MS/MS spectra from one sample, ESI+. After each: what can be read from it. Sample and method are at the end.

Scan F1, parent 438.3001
[(266.284,1000) [C18H36N+ loss of C3H9O6P]  (284.296,324) [C18H38NO+ loss of C3H7O5P]  (267.289,229)  (438.299,101) [C21H45NO6P+ precursor]  (420.292,84) [C21H43NO5P+ loss of H2O]  (364.262,80) [C18H39NO4P+ loss of C3H6O2]  (155.011,75)  (98.986,39)  (285.297,38)  (109.102,32)  (268.287,27)  (107.087,27)  (165.092,21)  (365.260,20)  (147.118,19)  (203.179,17)  (140.070,17)  (421.298,15)]
Call: Ion C21H45NO6P+, likely [M+H]+ of C21H44NO6P; structure open. Observed at 561 s.

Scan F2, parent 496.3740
[(322.344,1000) [C22H44N+ loss of C3H11O6P]  (323.347,284)  (340.357,253) [C22H46NO+ loss of C3H9O5P]  (494.353,134)  (341.363,92)  (155.010,89) [C3H8O5P+]  (476.348,64)  (478.337,60)  (98.981,52)  (324.350,43)  (453.319,39)  (204.027,38)  (420.324,38)  (424.965,38)  (302.930,37)  (135.116,36)  (197.019,36)  (365.935,35)]
Call: Ion C25H55NO6P+, likely [M+H]+ of C25H54NO6P; structure open. Observed at 682 s.

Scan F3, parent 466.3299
[(294.316,1000) [C20H40N+ loss of C3H9O6P]  (312.326,271) [C20H42NO+ loss of C3H7O5P]  (295.319,266)  (466.330,123) [C23H49NO6P+ precursor]  (448.318,83) [C23H47NO5P+ loss of H2O]  (392.291,81) [C20H43NO4P+ loss of C3H6O2]  (155.010,77) [C3H8O5P+]  (313.328,72)  (296.321,24)  (449.321,21)  (142.026,20)  (98.985,18)  (124.016,17)  (198.051,17)  (393.295,15)  (149.098,11)]
Call: Ion C23H49NO6P+, likely [M+H]+ of C23H48NO6P; structure open. Observed at 622 s.
Structure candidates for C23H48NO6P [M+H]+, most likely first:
CCCCCCCCC=CCCCCCCCCNCCOP(=O)(O)OCC(O)CO (in silico): 0.09
other: 0.91

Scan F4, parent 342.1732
[(297.115,1000) [C18H17O4+ loss of C2H7N]  (265.087,842) [C17H13O3+ loss of C3H11NO]  (342.173,576) [C20H24NO4+ precursor]  (282.088,330)  (237.093,323) [C16H13O2+ loss of C4H11NO2]  (298.118,302)  (222.071,280)  (266.087,254)  (110.073,219)  (197.130,172) [C15H17+ loss of C5H7NO4]  (170.060,171) [C11H8NO+ loss of C9H16O3]  (191.083,170)  (186.149,161)  (235.071,150)  (253.089,146)  (136.079,144)  (219.084,144)  (247.077,127) [C17H11O2+ loss of C3H13NO2]]
Call: The ion is C20H24NO4+. Observed at 199 s.

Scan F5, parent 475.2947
[(229.157,1000)  (120.081,274) [C8H10N+]  (230.158,159)  (219.150,157) [C13H19N2O+]  (307.130,52) [C15H19N2O5+ loss of C10H20N2]  (376.227,47)  (247.144,43) [C14H19N2O2+]  (290.101,37)  (180.102,37)  (130.066,36)  (183.150,28)  (217.134,28)  (244.096,26)  (298.144,25)  (121.085,25)  (352.151,25)  (245.130,20)  (132.104,19)]
Call: Ion C25H39N4O5+, likely [M+H]+ of C25H38N4O5; structure open. Observed at 275 s.
Structure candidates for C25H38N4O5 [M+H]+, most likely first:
CCC(C)C(NC(=O)C1CCCN1C(=O)C(Cc1ccccc1)NC(=O)C(N)C(C)C)C(=O)O (in silico): 0.12
CC(C)CC(NC(=O)C1CCCN1C(=O)C(Cc1ccccc1)NC(=O)C(N)C(C)C)C(=O)O (in silico): 0.05
other: 0.83

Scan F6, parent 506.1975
[(315.137,1000)  (269.129,489)  (136.076,256) [C8H10NO+]  (298.108,214) [C17H16NO4+]  (316.138,167)  (119.074,158)  (478.200,157) [C26H28N3O6+ loss of CO]  (201.125,156)  (254.120,154) [C16H16NO2+]  (433.182,139)  (461.175,115) [C26H25N2O6+ loss of CH3NO]  (270.131,107)  (260.107,95) [C18H14NO+]  (252.104,84) [C16H14NO2+]  (120.079,79)  (146.061,69) [C9H8NO+]  (135.066,69) [C5H11O4+]  (134.061,67) [C8H8NO+]]
Call: Ion C27H28N3O7+, likely [M+H]+ of C27H27N3O7; structure open. Likely class: Carboxylic acids and derivatives. Observed at 187 s.
Structure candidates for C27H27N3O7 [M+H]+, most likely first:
NC1Cc2ccc(O)c(c2)Oc2ccc(cc2)CC(C(=O)O)NC(=O)C(Cc2ccc(O)cc2)NC1=O (in silico): 0.14
NC1Cc2ccc(cc2)Oc2cc(ccc2O)CC(C(=O)O)N=C(O)C(Cc2ccc(O)cc2)N=C1O (in silico): 0.03
other: 0.83

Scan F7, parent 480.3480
[(184.074,1000)  (480.348,741) [C24H51NO6P+ precursor]  (104.108,658) [C5H14NO+]  (125.001,537) [C2H6O4P+]  (181.027,362)  (240.099,301) [C8H19NO5P+]  (166.063,145) [C5H13NO3P+]  (165.092,69) [C10H13O2+]  (185.078,64)  (98.985,41) [H4O4P+]  (182.031,36)  (105.112,35)  (167.066,31)  (241.103,26)  (151.015,21)  (205.124,21)  (224.106,20)  (153.100,18)]
Call: The ion is C24H51NO6P+. Likely class: Glycerophospholipids. Observed at 567 s.

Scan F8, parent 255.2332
[(135.118,1000) [C10H15+ loss of C6H16O2]  (149.132,670)  (107.086,642) [C8H11+ loss of C8H20O2]  (95.087,565) [C7H11+ loss of C9H20O2]  (121.102,545) [C9H13+ loss of C7H18O2]  (97.066,417) [C6H9O+ loss of C10H22O]  (111.080,410) [C7H11O+ loss of C9H20O]  (163.149,356)  (93.072,347)  (91.055,316) [C7H7+ loss of C9H24O2]  (153.128,310) [C10H17O+ loss of C6H14O]  (109.101,308) [C8H13+ loss of C8H18O2]  (219.213,271) [C16H27+ loss of 2 H2O]  (139.112,263) [C9H15O+ loss of C7H16O]  (177.164,231) [C13H21+ loss of C3H10O2]  (97.102,221) [C7H13+ loss of C9H18O2]  (122.104,177)  (220.215,175)]
Call: The ion is C16H31O2+. Observed at 548 s.

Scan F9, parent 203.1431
[(119.086,1000) [C9H11+ loss of C5H8O]  (144.093,428)  (159.117,426) [C12H15+ loss of C2H4O]  (129.069,385) [C10H9+ loss of C4H10O]  (117.072,177)  (115.057,150)  (131.085,147) [C10H11+ loss of C4H8O]  (104.063,142)  (157.106,142)  (141.069,132) [C11H9+ loss of C3H10O]  (145.100,129) [C11H13+ loss of C3H6O]  (105.069,120) [C8H9+ loss of C6H10O]  (130.078,120)  (171.032,117)  (97.940,108)  (144.033,108)  (198.878,104)  (180.043,99)]
Call: The ion is C14H19O+. Observed at 237 s.
Structure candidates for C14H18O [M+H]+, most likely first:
Jasminaldehyde, CCCCCC(C=O)=Cc1ccccc1: 0.27
other: 0.73

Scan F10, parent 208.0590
[(162.054,1000) [C9H8NO2+ loss of CH2O2]  (144.044,630) [C9H6NO+ loss of CH2O2 + H2O]  (163.057,156)  (148.040,152) [C8H6NO2+ loss of C2H4O2]  (116.049,130) [C8H6N+ loss of C2H4O4]  (134.061,66) [C8H8NO+ loss of C2H2O3]  (178.051,54) [C9H8NO3+ loss of CH2O]  (145.047,50)  (149.040,41)  (105.073,39)  (107.048,37)  (206.084,37)  (164.067,32)  (120.079,32)  (161.043,32)  (105.035,32)  (120.044,30)  (134.086,29)]
Call: Ion C10H10NO4+, likely [M+H]+ of C10H9NO4; structure open. Likely class: Indoles and derivatives. Observed at 49 s.
Structure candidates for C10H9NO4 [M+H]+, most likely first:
2-(7-hydroxy-2-oxo-1,3-dihydroindol-3-yl)acetic acid, O=C(O)CC1C(=O)Nc2c(O)cccc21: 0.14
2-(6-hydroxy-2-oxo-1,3-dihydroindol-3-yl)acetic acid, O=C(O)CC1C(=O)Nc2cc(O)ccc21: 0.05
2-(5-hydroxy-2-oxo-1,3-dihydroindol-3-yl)acetic acid, O=C(O)CC1C(=O)Nc2ccc(O)cc21 (in silico): 0.03
other: 0.78

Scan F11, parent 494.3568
[(322.344,1000) [C22H44N+ loss of C3H9O6P]  (323.346,384)  (340.355,265) [C22H46NO+ loss of C3H7O5P]  (494.356,174) [C25H53NO6P+ precursor]  (420.317,102)  (155.009,89) [C3H8O5P+]  (476.346,85) [C25H51NO5P+ loss of H2O]  (341.358,74)  (324.351,35)  (95.087,31)  (109.100,25)  (477.351,25)  (340.404,20)  (142.022,19)  (98.983,16)  (342.360,16)  (322.145,16)  (325.362,13)]
Call: Lipid LPE O-20:1 (C25H52NO6P, [M+H]+); chains and positions are not fixed. Observed at 685 s.

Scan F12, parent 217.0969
[(144.081,1000) [C10H10N+ loss of C2H3NO2]  (145.086,254)  (143.075,170)  (113.962,132)  (149.019,107)  (161.073,107)  (123.049,102)  (130.062,100)  (181.014,100)  (133.920,98)  (117.065,97) [C4H9N2O2+ loss of C8H4]  (119.077,88)  (141.053,88)  (114.096,86)  (134.057,84)  (141.075,83)  (97.992,80)  (92.895,77)]
Call: The ion is C12H13N2O2+. Observed at 118 s.

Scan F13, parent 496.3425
[(184.074,1000)  (185.075,126)  (125.000,123) [C2H6O4P+]  (104.108,58) [C5H14NO+]  (258.106,55)  (313.274,49) [C19H37O3+ loss of C5H14NO4P]  (149.098,42) [C10H13O+]  (311.259,39)  (166.060,39)  (133.086,37)  (476.317,35)  (109.103,34)  (165.091,33)  (494.334,32)  (401.210,31)  (139.073,28)  (205.209,27)  (122.066,27)]
Call: The ion is C24H51NO7P+. Observed at 540 s.

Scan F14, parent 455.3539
[(189.164,1000) [C14H21+]  (203.180,695) [C15H23+]  (121.103,678)  (163.147,629) [C12H19+]  (201.163,627) [C15H21+]  (155.010,497)  (111.080,441) [C7H11O+]  (177.163,362) [C13H21+]  (98.986,324)  (243.213,318) [C18H27+]  (204.183,305)  (135.115,302) [C10H15+]  (133.101,298) [C10H13+]  (151.114,292)  (149.098,289)  (161.136,258)  (245.232,243)  (155.069,234) [C8H11O3+]]
Call: The ion is C30H47O3+. Observed at 564 s.
Structure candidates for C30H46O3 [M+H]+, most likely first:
3-Hydroxy-11-ursen-28,13-olide, CC1CCC23CCC4(C)C5(C)CCC6C(C)(C)C(O)CCC6(C)C5C=CC4(OC2=O)C3C1C: 0.17
other: 0.83

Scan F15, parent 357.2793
[(149.131,1000) [C11H17+]  (135.116,719) [C10H15+]  (121.103,582) [C9H13+]  (163.147,497) [C12H19+ loss of C12H18O2]  (147.116,423) [C11H15+]  (135.045,415) [C8H7O2+]  (159.116,397) [C12H15+ loss of C12H22O2]  (263.199,384) [C17H27O2+ loss of C7H10]  (133.102,326) [C10H13+]  (109.102,319) [C8H13+]  (107.086,302) [C8H11+]  (195.139,276) [C12H19O2+ loss of C12H18]  (161.132,274) [C12H17+ loss of C12H20O2]  (209.150,272)  (151.112,269) [C10H15O+]  (150.137,266)  (215.180,258) [C16H23+ loss of C8H14O2]  (275.203,258) [C18H27O2+ loss of C6H10]]
Call: The ion is C24H37O2+. Likely class: Steroids and steroid derivatives. Observed at 615 s.
Structure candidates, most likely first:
Deoxycholic acid, CC(CCC(=O)O)C1CCC2C3CCC4CC(O)CCC4(C)C3CC(O)C12C as [M+H-2H2O]+: 0.20
CC(CCC(=O)O)C1CCC2C3CCC4CC(O)CCC4(C)C3C(O)CC12C as [M+H-2H2O]+: 0.07
CC(CCC(=O)O)C1CCC2C3CCC4CCC=C(O)C4(C)C3CCC12C as [M+H-H2O]+: 0.04
CC(CCC(=O)O)C1CCC2C3C(O)CC4CC=CCC4(C)C3CCC12C as [M+H-H2O]+: 0.03
other: 0.66

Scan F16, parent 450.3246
[(414.303,1000) [C26H40NO3+ loss of 2 H2O]  (339.271,607) [C24H35O+ loss of C2H9NO4]  (321.260,493)  (215.180,436) [C16H23+]  (201.164,431) [C15H21+]  (158.080,409) [C7H12NO3+]  (189.164,371) [C14H21+]  (149.134,351) [C11H17+]  (133.101,319) [C10H13+]  (185.133,295) [C14H17+]  (415.306,283)  (265.202,272) [C13H29O5+ loss of C13H15N]  (159.116,260) [C12H15+]  (175.149,258) [C13H19+]  (213.161,247)  (340.275,222)  (227.185,216)  (199.149,215) [C15H19+]]
Call: glycodeoxycholic acid, CC(CCC(=O)NCC(=O)O)C1CCC2C3CCC4CC(O)CCC4(C)C3CC(O)C12C or a close isomer (C26H43NO5, [M+H]+). Observed at 440 s.
Structure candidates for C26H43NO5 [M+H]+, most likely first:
glycodeoxycholic acid, CC(CCC(=O)NCC(=O)O)C1CCC2C3CCC4CC(O)CCC4(C)C3CC(O)C12C: 0.47
Glycoursodeoxycholic acid, CC(CCC(=O)NCC(=O)O)C1CCC2C3C(O)CC4CC(O)CCC4(C)C3CCC12C: 0.11
Glycohyodeoxycholic acid, CC(CCC(=O)NCC(=O)O)C1CCC2C3CC(O)C4CC(O)CCC4(C)C3CCC12C: 0.05
other: 0.37

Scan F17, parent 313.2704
[(141.127,1000) [C9H17O+ loss of C10H20O2]  (123.116,620) [C9H15+ loss of C10H22O3]  (253.251,340) [C17H33O+ loss of C2H4O2]  (147.113,323)  (95.085,321) [C7H11+]  (142.130,288)  (161.131,272) [C12H17+ loss of C7H20O3]  (151.108,270)  (245.223,251)  (107.085,243) [C8H11+]  (109.100,236) [C8H13+]  (163.146,230) [C12H19+ loss of C7H18O3]  (133.099,228) [C10H13+ loss of C9H24O3]  (119.086,223) [C9H11+ loss of C10H26O3]  (165.124,204)  (235.240,193) [C17H31+ loss of C2H6O3]  (121.102,184) [C9H13+ loss of C10H24O3]  (281.245,178) [C18H33O2+ loss of CH4O]]
Call: Ion C19H37O3+, likely [M+H]+ of C19H36O3; structure open. Observed at 737 s.

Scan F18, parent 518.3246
[(459.249,1000) [C21H41NaO7P+ loss of C3H9N]  (104.107,284) [C5H14NO+]  (460.249,250)  (313.273,247) [C19H37O3+]  (146.983,178)  (515.362,105)  (461.256,97)  (518.328,94) [C24H50NNaO7P+ precursor]  (516.369,76)  (184.073,73)  (277.183,66)  (192.957,60)  (120.084,55)  (165.163,55)  (314.275,51)  (478.322,46)  (261.166,44) [C20H21+]  (167.103,43) [C8H16NaO2+]]
Call: Lipid LPC 16:0 (C24H50NO7P, [M+Na]+); chains and positions are not fixed. Observed at 550 s.

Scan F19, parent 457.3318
[(187.146,1000) [C14H19+]  (189.161,664)  (201.161,596) [C15H21+]  (177.162,562) [C13H21+]  (107.084,500) [C8H11+]  (149.133,494) [C11H17+]  (119.084,493) [C9H11+]  (163.146,428) [C12H19+]  (205.159,419) [C14H21O+]  (161.128,386)  (175.147,359) [C13H19+]  (203.179,359) [C15H23+]  (188.150,322)  (191.146,310)  (145.100,292) [C11H13+]  (191.179,289) [C14H23+]  (393.311,285) [C28H41O+ loss of CH2O2 + H2O]  (147.117,280) [C11H15+]]
Call: The ion is C29H45O4+. Observed at 490 s.

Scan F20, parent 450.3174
[(414.297,1000) [C26H40NO3+ loss of 2 H2O]  (339.265,732) [C24H35O+ loss of C2H9NO4]  (321.254,455)  (201.161,436)  (215.178,344) [C16H23+]  (415.299,310)  (158.080,271) [C7H12NO3+]  (159.116,237) [C12H15+]  (161.131,232) [C12H17+]  (175.147,216) [C13H19+]  (177.126,207) [C12H17O+]  (340.269,206)  (147.116,197) [C11H15+]  (145.100,183) [C11H13+]  (189.161,181)  (149.131,167) [C11H17+]  (187.146,161) [C14H19+]  (322.259,150)]
Call: Glycoursodeoxycholic acid, CC(CCC(=O)NCC(=O)O)C1CCC2C3C(O)CC4CC(O)CCC4(C)C3CCC12C or a close isomer (C26H43NO5, [M+H]+). Observed at 438 s.
Structure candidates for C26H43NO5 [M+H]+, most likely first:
Glycoursodeoxycholic acid, CC(CCC(=O)NCC(=O)O)C1CCC2C3C(O)CC4CC(O)CCC4(C)C3CCC12C: 0.35
glycodeoxycholic acid, CC(CCC(=O)NCC(=O)O)C1CCC2C3CCC4CC(O)CCC4(C)C3CC(O)C12C: 0.10
Glycohyodeoxycholic acid, CC(CCC(=O)NCC(=O)O)C1CCC2C3CC(O)C4CC(O)CCC4(C)C3CCC12C: 0.05
other: 0.50

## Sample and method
Source: Homo sapiens
MS platform: maXis
Study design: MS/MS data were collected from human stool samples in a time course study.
Sample: method: maXis instrument, MS/MS; material: stool
Project: Human Stool Study from Human Stool
